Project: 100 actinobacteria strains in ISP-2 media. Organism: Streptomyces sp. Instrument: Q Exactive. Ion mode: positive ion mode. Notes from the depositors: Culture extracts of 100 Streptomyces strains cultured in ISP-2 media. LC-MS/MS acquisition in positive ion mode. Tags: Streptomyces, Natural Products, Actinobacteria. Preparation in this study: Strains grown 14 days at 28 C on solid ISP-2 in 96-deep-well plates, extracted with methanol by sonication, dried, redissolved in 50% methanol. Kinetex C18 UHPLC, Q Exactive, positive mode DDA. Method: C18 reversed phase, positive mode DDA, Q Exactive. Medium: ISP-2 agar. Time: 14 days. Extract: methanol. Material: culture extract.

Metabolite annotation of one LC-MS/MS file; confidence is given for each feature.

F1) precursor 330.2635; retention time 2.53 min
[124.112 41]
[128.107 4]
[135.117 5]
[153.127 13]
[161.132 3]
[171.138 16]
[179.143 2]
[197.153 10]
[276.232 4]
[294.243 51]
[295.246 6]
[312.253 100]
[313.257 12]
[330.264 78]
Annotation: C18H36NO4+; most likely C18H35NO4 as [M+H]+. No structure assigned. (p = 0.93).
Peak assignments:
- m/z 124.112 C8H14N+
- m/z 128.107 C7H14NO+
- m/z 135.117 C10H15+ (C8H21NO4 lost)
- m/z 153.127 C10H17O+ (C8H19NO3 lost)
- m/z 171.138 C10H19O2+ (C8H17NO2 lost)
- m/z 197.153 C12H21O2+ (C6H15NO2 lost)
- m/z 294.243 C18H32NO2+ (2 H2O lost)
- m/z 312.253 C18H34NO3+ (H2O lost)
- m/z 330.264 C18H36NO4+ (precursor)

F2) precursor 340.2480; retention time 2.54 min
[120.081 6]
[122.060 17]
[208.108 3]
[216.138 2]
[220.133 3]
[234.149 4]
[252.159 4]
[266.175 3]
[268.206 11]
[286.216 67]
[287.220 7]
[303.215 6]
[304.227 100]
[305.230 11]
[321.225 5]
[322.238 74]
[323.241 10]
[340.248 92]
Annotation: C19H34NO4+; most likely C19H33NO4 as [M+H]+. No structure assigned. (p = 0.98).
Peak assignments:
- m/z 120.081 C8H10N+
- m/z 122.060 C7H8NO+
- m/z 252.159 C14H22NO3+ (C5H12O lost)
- m/z 268.206 C19H26N+ (H8O4 lost)
- m/z 286.216 C19H28NO+ (3 H2O lost)
- m/z 304.227 C19H30NO2+ (2 H2O lost)
- m/z 322.238 C19H32NO3+ (H2O lost)
- m/z 340.248 C19H34NO4+ (precursor)

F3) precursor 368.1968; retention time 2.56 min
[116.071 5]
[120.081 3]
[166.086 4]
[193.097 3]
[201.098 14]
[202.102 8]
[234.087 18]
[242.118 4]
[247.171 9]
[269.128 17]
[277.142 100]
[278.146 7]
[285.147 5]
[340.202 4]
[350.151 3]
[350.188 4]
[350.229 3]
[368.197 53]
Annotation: The ion is C21H26N3O3+. (p = 0.94).
Peak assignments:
- m/z 116.071 C5H10NO2+
- m/z 166.086 C9H12NO2+
- m/z 234.087 C11H12N3O3+ (C10H14 lost)
- m/z 269.128 C16H17N2O2+ (C5H9NO lost)
- m/z 277.142 C14H19N3O3+•
- m/z 340.202 C20H26N3O2+ (CO lost)
- m/z 368.197 C21H26N3O3+ (precursor)

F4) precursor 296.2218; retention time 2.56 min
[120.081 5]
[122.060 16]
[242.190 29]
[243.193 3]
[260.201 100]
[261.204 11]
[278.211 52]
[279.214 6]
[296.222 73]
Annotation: C17H30NO3+; most likely C17H29NO3 as [M+H]+. No structure assigned. (p = 0.99).
Peak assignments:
- m/z 120.081 C8H10N+ (C9H20O3 lost)
- m/z 122.060 C7H8NO+ (C10H22O2 lost)
- m/z 242.190 C17H24N+ (3 H2O lost)
- m/z 260.201 C17H26NO+ (2 H2O lost)
- m/z 278.211 C17H28NO2+ (H2O lost)
- m/z 296.222 C17H30NO3+ (precursor)

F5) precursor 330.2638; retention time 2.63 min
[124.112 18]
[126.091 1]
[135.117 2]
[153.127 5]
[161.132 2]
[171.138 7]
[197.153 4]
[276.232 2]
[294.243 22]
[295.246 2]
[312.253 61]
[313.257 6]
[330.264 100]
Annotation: C18H36NO4+; most likely C18H35NO4 as [M+H]+. No structure assigned. (p = 0.80).
Peak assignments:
- m/z 124.112 C8H14N+
- m/z 153.127 C10H17O+ (C8H19NO3 lost)
- m/z 171.138 C10H19O2+ (C8H17NO2 lost)
- m/z 197.153 C12H21O2+ (C6H15NO2 lost)
- m/z 294.243 C18H32NO2+ (2 H2O lost)
- m/z 312.253 C18H34NO3+ (H2O lost)
- m/z 330.264 C18H36NO4+ (precursor)

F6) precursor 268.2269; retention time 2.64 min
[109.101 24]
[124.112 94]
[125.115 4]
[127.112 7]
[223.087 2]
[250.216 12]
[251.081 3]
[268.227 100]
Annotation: The ion is C16H30NO2+. (p = 0.97).
Peak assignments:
- m/z 109.101 C8H13+ (C8H17NO2 lost)
- m/z 124.112 C8H14N+ (C8H16O2 lost)
- m/z 127.112 C8H15O+ (C8H15NO lost)
- m/z 250.216 C16H28NO+ (H2O lost)
- m/z 268.227 C16H30NO2+ (precursor)

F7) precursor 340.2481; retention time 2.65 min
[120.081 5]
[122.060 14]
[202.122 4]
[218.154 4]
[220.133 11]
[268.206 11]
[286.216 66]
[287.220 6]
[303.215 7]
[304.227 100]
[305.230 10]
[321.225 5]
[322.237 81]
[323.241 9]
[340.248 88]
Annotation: C19H34NO4+; most likely C19H33NO4 as [M+H]+. No structure assigned. (p = 0.98).
Peak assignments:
- m/z 120.081 C8H10N+
- m/z 122.060 C7H8NO+
- m/z 268.206 C19H26N+ (H8O4 lost)
- m/z 286.216 C19H28NO+ (3 H2O lost)
- m/z 304.227 C19H30NO2+ (2 H2O lost)
- m/z 322.237 C19H32NO3+ (H2O lost)
- m/z 340.248 C19H34NO4+ (precursor)

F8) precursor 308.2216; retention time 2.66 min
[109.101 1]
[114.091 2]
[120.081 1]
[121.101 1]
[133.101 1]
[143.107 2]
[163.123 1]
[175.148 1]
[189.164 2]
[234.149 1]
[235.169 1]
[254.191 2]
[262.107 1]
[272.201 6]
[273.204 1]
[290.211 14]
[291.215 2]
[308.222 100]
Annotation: C18H30NO3+; most likely C18H29NO3 as [M+H]+. No structure assigned. (p = 0.83).
Peak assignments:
- m/z 109.101 C8H13+ (C10H17NO3 lost)
- m/z 114.091 C6H12NO+ (C12H18O2 lost)
- m/z 120.081 C8H10N+ (C10H20O3 lost)
- m/z 121.101 C9H13+ (C9H17NO3 lost)
- m/z 133.101 C10H13+ (C8H17NO3 lost)
- m/z 143.107 C8H15O2+ (C10H15NO lost)
- m/z 175.148 C13H19+ (C5H11NO3 lost)
- m/z 189.164 C14H21+ (C4H9NO3 lost)
- m/z 234.149 C14H20NO2+ (C4H10O lost)
- m/z 235.169 C15H23O2+ (C3H7NO lost)
- m/z 254.191 C18H24N+ (3 H2O lost)
- m/z 272.201 C18H26NO+ (2 H2O lost)
- m/z 290.211 C18H28NO2+ (H2O lost)
- m/z 308.222 C18H30NO3+ (precursor)

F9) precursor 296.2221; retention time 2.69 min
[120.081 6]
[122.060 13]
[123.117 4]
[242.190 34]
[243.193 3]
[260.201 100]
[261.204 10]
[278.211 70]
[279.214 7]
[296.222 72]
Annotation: C17H30NO3+; most likely C17H29NO3 as [M+H]+. No structure assigned. (p = 0.99).
Peak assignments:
- m/z 120.081 C8H10N+ (C9H20O3 lost)
- m/z 122.060 C7H8NO+ (C10H22O2 lost)
- m/z 123.117 C9H15+ (C8H15NO3 lost)
- m/z 242.190 C17H24N+ (3 H2O lost)
- m/z 260.201 C17H26NO+ (2 H2O lost)
- m/z 278.211 C17H28NO2+ (H2O lost)
- m/z 296.222 C17H30NO3+ (precursor)

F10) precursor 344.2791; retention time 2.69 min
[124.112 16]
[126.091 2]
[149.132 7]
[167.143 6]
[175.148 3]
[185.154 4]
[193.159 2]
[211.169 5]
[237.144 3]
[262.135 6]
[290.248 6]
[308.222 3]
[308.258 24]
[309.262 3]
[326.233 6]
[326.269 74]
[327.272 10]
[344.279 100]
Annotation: The ion is C19H38NO4+. (p = 1.00).
Peak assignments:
- m/z 124.112 C8H14N+
- m/z 149.132 C11H17+ (C8H21NO4 lost)
- m/z 167.143 C11H19O+ (C8H19NO3 lost)
- m/z 185.154 C11H21O2+ (C8H17NO2 lost)
- m/z 211.169 C13H23O2+ (C6H15NO2 lost)
- m/z 290.248 C19H32NO+ (3 H2O lost)
- m/z 308.258 C19H34NO2+ (2 H2O lost)
- m/z 326.269 C19H36NO3+ (H2O lost)
- m/z 344.279 C19H38NO4+ (precursor)

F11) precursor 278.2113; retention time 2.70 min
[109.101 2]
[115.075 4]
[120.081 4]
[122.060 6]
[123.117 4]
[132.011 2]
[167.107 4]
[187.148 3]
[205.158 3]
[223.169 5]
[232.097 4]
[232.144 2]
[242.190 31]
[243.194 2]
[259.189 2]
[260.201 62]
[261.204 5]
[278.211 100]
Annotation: The ion is C17H28NO2+. (p = 0.99).
Peak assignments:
- m/z 115.075 C6H11O2+ (C11H17N lost)
- m/z 120.081 C8H10N+ (C9H18O2 lost)
- m/z 122.060 C7H8NO+ (C10H20O lost)
- m/z 123.117 C9H15+ (C8H13NO2 lost)
- m/z 167.107 C10H15O2+ (C7H13N lost)
- m/z 187.148 C14H19+ (C3H9NO2 lost)
- m/z 205.158 C14H21O+ (C3H7NO lost)
- m/z 223.169 C14H23O2+ (C3H5N lost)
- m/z 242.190 C17H24N+ (2 H2O lost)
- m/z 260.201 C17H26NO+ (H2O lost)
- m/z 278.211 C17H28NO2+ (precursor)

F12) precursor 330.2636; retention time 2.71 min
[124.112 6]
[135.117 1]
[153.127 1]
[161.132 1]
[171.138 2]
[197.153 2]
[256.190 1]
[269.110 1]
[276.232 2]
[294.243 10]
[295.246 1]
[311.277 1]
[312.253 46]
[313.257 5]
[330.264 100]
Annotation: C18H36NO4+; most likely C18H35NO4 as [M+H]+. No structure assigned. (p = 0.92).
Peak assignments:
- m/z 124.112 C8H14N+
- m/z 171.138 C10H19O2+ (C8H17NO2 lost)
- m/z 197.153 C12H21O2+ (C6H15NO2 lost)
- m/z 276.232 C18H30NO+ (3 H2O lost)
- m/z 294.243 C18H32NO2+ (2 H2O lost)
- m/z 312.253 C18H34NO3+ (H2O lost)
- m/z 330.264 C18H36NO4+ (precursor)

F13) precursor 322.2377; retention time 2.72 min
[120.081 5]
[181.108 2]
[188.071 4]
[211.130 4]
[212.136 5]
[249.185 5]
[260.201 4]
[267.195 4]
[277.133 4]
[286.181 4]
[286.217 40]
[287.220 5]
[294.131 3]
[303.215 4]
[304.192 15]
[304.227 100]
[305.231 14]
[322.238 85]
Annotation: The ion is C19H32NO3+. Another ion of the same compound would help confirm this. (p = 0.96).
Peak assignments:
- m/z 120.081 C8H10N+
- m/z 249.185 C16H25O2+ (C3H7NO lost)
- m/z 267.195 C16H27O3+ (C3H5N lost)
- m/z 286.217 C19H28NO+ (2 H2O lost)
- m/z 304.227 C19H30NO2+ (H2O lost)
- m/z 322.238 C19H32NO3+ (precursor)

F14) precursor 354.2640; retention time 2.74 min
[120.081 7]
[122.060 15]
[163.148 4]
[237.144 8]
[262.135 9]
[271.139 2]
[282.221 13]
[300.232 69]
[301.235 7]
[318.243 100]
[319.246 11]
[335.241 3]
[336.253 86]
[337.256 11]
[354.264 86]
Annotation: C20H36NO4+; most likely C20H35NO4 as [M+H]+. No structure assigned. (p = 0.90).
Peak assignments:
- m/z 120.081 C8H10N+
- m/z 122.060 C7H8NO+
- m/z 282.221 C20H28N+ (H8O4 lost)
- m/z 300.232 C20H30NO+ (3 H2O lost)
- m/z 318.243 C20H32NO2+ (2 H2O lost)
- m/z 336.253 C20H34NO3+ (H2O lost)
- m/z 354.264 C20H36NO4+ (precursor)

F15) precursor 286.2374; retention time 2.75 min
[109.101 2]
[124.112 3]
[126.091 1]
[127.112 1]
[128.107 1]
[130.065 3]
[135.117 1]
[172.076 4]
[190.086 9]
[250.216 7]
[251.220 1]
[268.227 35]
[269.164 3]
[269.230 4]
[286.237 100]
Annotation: C16H32NO3+; most likely C16H31NO3 as [M+H]+. No structure assigned. (p = 0.75).
Peak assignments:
- m/z 109.101 C8H13+ (C8H19NO3 lost)
- m/z 124.112 C8H14N+ (C8H18O3 lost)
- m/z 128.107 C7H14NO+ (C9H18O2 lost)
- m/z 250.216 C16H28NO+ (2 H2O lost)
- m/z 268.227 C16H30NO2+ (H2O lost)
- m/z 286.237 C16H32NO3+ (precursor)

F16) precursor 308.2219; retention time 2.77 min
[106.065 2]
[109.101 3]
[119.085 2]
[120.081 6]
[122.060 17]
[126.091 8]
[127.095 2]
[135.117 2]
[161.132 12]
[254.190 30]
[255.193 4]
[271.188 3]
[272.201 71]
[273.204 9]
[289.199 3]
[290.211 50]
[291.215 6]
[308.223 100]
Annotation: The ion is C18H30NO3+. (p = 0.99).
Peak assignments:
- m/z 109.101 C8H13+ (C10H17NO3 lost)
- m/z 120.081 C8H10N+ (C10H20O3 lost)
- m/z 122.060 C7H8NO+ (C11H22O2 lost)
- m/z 126.091 C7H12NO+ (C11H18O2 lost)
- m/z 161.132 C12H17+ (C6H13NO3 lost)
- m/z 254.190 C18H24N+ (3 H2O lost)
- m/z 272.201 C18H26NO+ (2 H2O lost)
- m/z 290.211 C18H28NO2+ (H2O lost)
- m/z 308.223 C18H30NO3+ (precursor)

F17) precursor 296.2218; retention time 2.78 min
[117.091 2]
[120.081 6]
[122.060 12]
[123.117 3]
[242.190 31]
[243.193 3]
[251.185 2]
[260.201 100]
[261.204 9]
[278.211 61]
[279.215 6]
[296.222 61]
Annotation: C17H30NO3+; most likely C17H29NO3 as [M+H]+. No structure assigned. (p = 0.99).
Peak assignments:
- m/z 120.081 C8H10N+ (C9H20O3 lost)
- m/z 122.060 C7H8NO+ (C10H22O2 lost)
- m/z 242.190 C17H24N+ (3 H2O lost)
- m/z 260.201 C17H26NO+ (2 H2O lost)
- m/z 278.211 C17H28NO2+ (H2O lost)
- m/z 296.222 C17H30NO3+ (precursor)

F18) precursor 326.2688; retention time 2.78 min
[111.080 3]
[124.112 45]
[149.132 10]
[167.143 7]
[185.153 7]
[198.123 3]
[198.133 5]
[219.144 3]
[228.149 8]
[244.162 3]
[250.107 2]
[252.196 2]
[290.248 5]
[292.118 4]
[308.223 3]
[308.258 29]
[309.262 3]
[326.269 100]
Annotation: The ion is C19H36NO3+. (p = 0.99).
Peak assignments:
- m/z 111.080 C7H11O+
- m/z 124.112 C8H14N+
- m/z 149.132 C11H17+ (C8H19NO3 lost)
- m/z 167.143 C11H19O+ (C8H17NO2 lost)
- m/z 185.153 C11H21O2+ (C8H15NO lost)
- m/z 252.196 C15H26NO2+ (C4H10O lost)
- m/z 290.248 C19H32NO+ (2 H2O lost)
- m/z 308.258 C19H34NO2+ (H2O lost)
- m/z 326.269 C19H36NO3+ (precursor)

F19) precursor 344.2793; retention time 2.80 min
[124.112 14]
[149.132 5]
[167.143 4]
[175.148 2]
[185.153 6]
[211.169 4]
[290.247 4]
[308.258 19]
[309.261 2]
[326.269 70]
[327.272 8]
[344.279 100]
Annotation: The ion is C19H38NO4+. (p = 1.00).
Peak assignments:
- m/z 124.112 C8H14N+
- m/z 149.132 C11H17+ (C8H21NO4 lost)
- m/z 167.143 C11H19O+ (C8H19NO3 lost)
- m/z 185.153 C11H21O2+ (C8H17NO2 lost)
- m/z 211.169 C13H23O2+ (C6H15NO2 lost)
- m/z 290.247 C19H32NO+ (3 H2O lost)
- m/z 308.258 C19H34NO2+ (2 H2O lost)
- m/z 326.269 C19H36NO3+ (H2O lost)
- m/z 344.279 C19H38NO4+ (precursor)

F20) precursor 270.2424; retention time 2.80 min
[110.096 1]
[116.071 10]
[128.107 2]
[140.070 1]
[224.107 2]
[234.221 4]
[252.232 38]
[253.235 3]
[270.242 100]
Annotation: C16H32NO2+; most likely C16H31NO2 as [M+H]+. No structure assigned. (p = 0.83).
Peak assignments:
- m/z 116.071 C5H10NO2+ (C11H22 lost)
- m/z 128.107 C7H14NO+ (C9H18O lost)
- m/z 234.221 C16H28N+ (2 H2O lost)
- m/z 252.232 C16H30NO+ (H2O lost)
- m/z 270.242 C16H32NO2+ (precursor)
Possible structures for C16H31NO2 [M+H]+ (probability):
- CCCCCCCC1CC(O)CC2(CCCCN2)O1 (in silico), p=12%
- not listed, p=88%

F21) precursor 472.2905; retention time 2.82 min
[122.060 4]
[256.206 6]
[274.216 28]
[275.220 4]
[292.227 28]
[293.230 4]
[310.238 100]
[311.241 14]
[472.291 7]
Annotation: C24H42NO8+; most likely C24H41NO8 as [M+H]+. No structure assigned. (p = 0.99).
Peak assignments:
- m/z 122.060 C7H8NO+
- m/z 256.206 C18H26N+
- m/z 274.216 C18H28NO+ (C6H14O7 lost)
- m/z 292.227 C18H30NO2+ (C6H12O6 lost)
- m/z 310.238 C18H32NO3+ (C6H10O5 lost)
- m/z 472.291 C24H42NO8+ (precursor)

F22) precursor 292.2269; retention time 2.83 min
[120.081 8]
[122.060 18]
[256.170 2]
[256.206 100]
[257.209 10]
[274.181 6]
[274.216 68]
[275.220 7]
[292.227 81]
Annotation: The ion is C18H30NO2+. (p = 1.00).
Peak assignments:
- m/z 120.081 C8H10N+ (C10H20O2 lost)
- m/z 122.060 C7H8NO+ (C11H22O lost)
- m/z 256.206 C18H26N+ (2 H2O lost)
- m/z 274.216 C18H28NO+ (H2O lost)
- m/z 292.227 C18H30NO2+ (precursor)

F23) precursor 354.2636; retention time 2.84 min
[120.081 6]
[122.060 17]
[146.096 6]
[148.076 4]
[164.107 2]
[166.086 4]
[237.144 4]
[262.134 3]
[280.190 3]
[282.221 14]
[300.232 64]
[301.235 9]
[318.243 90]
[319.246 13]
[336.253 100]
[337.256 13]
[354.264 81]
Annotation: C20H36NO4+; most likely C20H35NO4 as [M+H]+. No structure assigned. (p = 0.90).
Peak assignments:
- m/z 120.081 C8H10N+
- m/z 122.060 C7H8NO+
- m/z 146.096 C10H12N+
- m/z 148.076 C9H10NO+
- m/z 282.221 C20H28N+ (H8O4 lost)
- m/z 300.232 C20H30NO+ (3 H2O lost)
- m/z 318.243 C20H32NO2+ (2 H2O lost)
- m/z 336.253 C20H34NO3+ (H2O lost)
- m/z 354.264 C20H36NO4+ (precursor)

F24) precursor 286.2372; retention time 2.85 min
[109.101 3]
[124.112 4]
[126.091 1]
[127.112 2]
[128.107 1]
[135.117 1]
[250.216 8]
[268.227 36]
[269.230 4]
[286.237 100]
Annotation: C16H32NO3+; most likely C16H31NO3 as [M+H]+. No structure assigned. (p = 0.77).
Peak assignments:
- m/z 109.101 C8H13+ (C8H19NO3 lost)
- m/z 124.112 C8H14N+ (C8H18O3 lost)
- m/z 127.112 C8H15O+ (C8H17NO2 lost)
- m/z 250.216 C16H28NO+ (2 H2O lost)
- m/z 268.227 C16H30NO2+ (H2O lost)
- m/z 286.237 C16H32NO3+ (precursor)

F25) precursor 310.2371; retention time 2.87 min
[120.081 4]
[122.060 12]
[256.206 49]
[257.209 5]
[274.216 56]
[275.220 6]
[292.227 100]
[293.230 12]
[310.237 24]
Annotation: The ion is C18H32NO3+. (p = 0.99).
Peak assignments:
- m/z 122.060 C7H8NO+ (C11H24O2 lost)
- m/z 256.206 C18H26N+ (3 H2O lost)
- m/z 274.216 C18H28NO+ (2 H2O lost)
- m/z 292.227 C18H30NO2+ (H2O lost)
- m/z 310.237 C18H32NO3+ (precursor)

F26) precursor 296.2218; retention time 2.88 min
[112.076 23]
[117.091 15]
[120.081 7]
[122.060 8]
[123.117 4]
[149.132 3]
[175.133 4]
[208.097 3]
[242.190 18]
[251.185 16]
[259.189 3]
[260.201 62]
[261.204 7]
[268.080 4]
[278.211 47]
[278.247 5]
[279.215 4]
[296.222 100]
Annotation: C17H30NO3+; most likely C17H29NO3 as [M+H]+. No structure assigned. (p = 0.94).
Peak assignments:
- m/z 112.076 C6H10NO+ (C11H20O2 lost)
- m/z 117.091 C6H13O2+ (C11H17NO lost)
- m/z 120.081 C8H10N+ (C9H20O3 lost)
- m/z 122.060 C7H8NO+ (C10H22O2 lost)
- m/z 123.117 C9H15+ (C8H15NO3 lost)
- m/z 149.132 C11H17+ (C6H13NO3 lost)
- m/z 175.133 C9H19O3+ (C8H11N lost)
- m/z 242.190 C17H24N+ (3 H2O lost)
- m/z 260.201 C17H26NO+ (2 H2O lost)
- m/z 278.211 C17H28NO2+ (H2O lost)
- m/z 296.222 C17H30NO3+ (precursor)

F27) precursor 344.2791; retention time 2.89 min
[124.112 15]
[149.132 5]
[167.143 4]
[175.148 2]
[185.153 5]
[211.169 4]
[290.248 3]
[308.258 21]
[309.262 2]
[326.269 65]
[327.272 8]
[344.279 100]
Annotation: The ion is C19H38NO4+. (p = 1.00).
Peak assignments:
- m/z 124.112 C8H14N+
- m/z 149.132 C11H17+ (C8H21NO4 lost)
- m/z 167.143 C11H19O+ (C8H19NO3 lost)
- m/z 185.153 C11H21O2+ (C8H17NO2 lost)
- m/z 211.169 C13H23O2+ (C6H15NO2 lost)
- m/z 290.248 C19H32NO+ (3 H2O lost)
- m/z 308.258 C19H34NO2+ (2 H2O lost)
- m/z 326.269 C19H36NO3+ (H2O lost)
- m/z 344.279 C19H38NO4+ (precursor)

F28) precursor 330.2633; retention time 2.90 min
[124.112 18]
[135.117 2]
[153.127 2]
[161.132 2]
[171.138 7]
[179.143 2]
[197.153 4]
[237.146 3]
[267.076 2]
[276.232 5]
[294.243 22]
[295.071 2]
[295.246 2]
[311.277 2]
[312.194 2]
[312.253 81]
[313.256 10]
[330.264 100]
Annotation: C18H36NO4+; most likely C18H35NO4 as [M+H]+. No structure assigned. (p = 0.94).
Peak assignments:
- m/z 124.112 C8H14N+
- m/z 171.138 C10H19O2+ (C8H17NO2 lost)
- m/z 197.153 C12H21O2+ (C6H15NO2 lost)
- m/z 276.232 C18H30NO+ (3 H2O lost)
- m/z 294.243 C18H32NO2+ (2 H2O lost)
- m/z 312.253 C18H34NO3+ (H2O lost)
- m/z 330.264 C18H36NO4+ (precursor)

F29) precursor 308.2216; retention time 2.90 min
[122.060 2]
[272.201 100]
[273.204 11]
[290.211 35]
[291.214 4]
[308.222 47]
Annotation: C18H30NO3+; most likely C18H29NO3 as [M+H]+. No structure assigned. (p = 0.94).
Peak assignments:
- m/z 272.201 C18H26NO+ (2 H2O lost)
- m/z 290.211 C18H28NO2+ (H2O lost)
- m/z 308.222 C18H30NO3+ (precursor)
